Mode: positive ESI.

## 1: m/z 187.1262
(88.0216 1.000) = C3H6NS+ (C6H13N lost) | (187.1257 0.521) = C9H19N2S+ (precursor) | (143.0858 0.094) | (83.0856 0.089) = C6H11+ | (131.0854 0.078)
Identity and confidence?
Likely formula C9H18N2S ([M+H]+, ion C9H19N2S+). (p = 0.91). RT = 0.1 min.
Candidates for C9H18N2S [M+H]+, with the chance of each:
- 4% N,4-diethyl-4-methyl-1,3-thiazinan-2-imine, CCN=C1NC(C)(CC)CCS1
- 3% CSCC(N)=NC1CCCCC1 (in silico)
- 3% 3-butyl-2,3,6,7-tetrahydro-1,4-thiazepin-5-amine, CCCCC1CSCCC(N)=N1
- 90% other

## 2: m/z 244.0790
(244.0790 1.000) = C8H15NNaO6+ (precursor) | (84.0808 0.729) = C5H10N+ | (70.0654 0.610) = C4H8N+ | (226.0685 0.268) = C8H13NNaO5+ (H2O lost) | (116.0705 0.260) = C5H10NO2+
(147.0762 0.226) | (227.1021 0.202) | (226.1188 0.199) | (84.0444 0.122) = C4H6NO+ | (129.1020 0.104)
(83.0604 0.099) | (130.0498 0.095) = C5H8NO3+ | (101.1073 0.075) | (147.1124 0.071) | (112.0503 0.062)
(110.0714 0.051) | (226.1529 0.046) | (227.1371 0.043) | (209.1283 0.042) | (156.0762 0.038)
(143.0314 0.032) = C4H8NaO4+ | (129.0657 0.031) | (124.0368 0.030) = C4H7NNaO2+ | (148.0372 0.026) | (209.0916 0.025)
(181.0971 0.025)
Annotation?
Likely formula C8H15NO6 ([M+Na]+, ion C8H15NNaO6+). (p = 0.95). RT = 0.3 min

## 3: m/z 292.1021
(70.0654 1.000) = C4H8N+ | (121.0285 0.281) = C7H5O2+ | (136.0757 0.262) = C8H10NO+ | (84.0445 0.184) = C4H6NO+ | (60.0448 0.183) = C2H6NO+
(292.1021 0.178) = C11H18NO8+ (precursor) | (167.0340 0.164) = C8H7O4+ | (232.0817 0.160) = C9H14NO6+ (C2H4O2 lost) | (103.0391 0.152) = C4H7O3+ | (274.0919 0.148) = C11H16NO7+ (H2O lost)
(126.0548 0.145) = C6H8NO2+ | (129.1023 0.140) | (112.0394 0.134) = C5H6NO2+ | (110.0713 0.127) | (214.0712 0.121) = C9H12NO5+ (C2H6O3 lost)
(84.0809 0.120) = C5H10N+ | (130.0501 0.119) = C5H8NO3+ | (157.0974 0.114) | (196.0607 0.109) = C9H10NO4+ (C2H8O4 lost) | (85.0286 0.108) = C4H5O2+
(197.0447 0.108) = C9H9O5+ (C2H9NO3 lost) | (154.0499 0.099) = C7H8NO3+ | (150.0548 0.088) = C8H8NO2+ | (110.0599 0.087) = C6H8NO+ | (172.0602 0.080) = C7H10NO4+
(123.0441 0.076) = C7H7O2+ | (178.0500 0.076) = C9H8NO3+ | (179.0334 0.075) = C9H7O4+ | (68.0499 0.073) = C4H6N+ | (250.0928 0.069) = C9H16NO7+ (C2H2O lost)
(124.0397 0.068) = C6H6NO2+ | (151.0393 0.065) = C8H7O3+ | (136.0394 0.061) = C7H6NO2+ | (116.0705 0.061) = C5H10NO2+ | (197.1030 0.056)
(147.0443 0.056) = C9H7O2+
What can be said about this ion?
The ion is C11H18NO8+. (p = 1.00). RT = 0.3 min

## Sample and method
Organism: Homo sapiens
Mass spectrometer: Q Exactive
Run details: material: saliva; extract: 80% methanol; time: 10:00 h
Title: SEED - Saliva Dataset
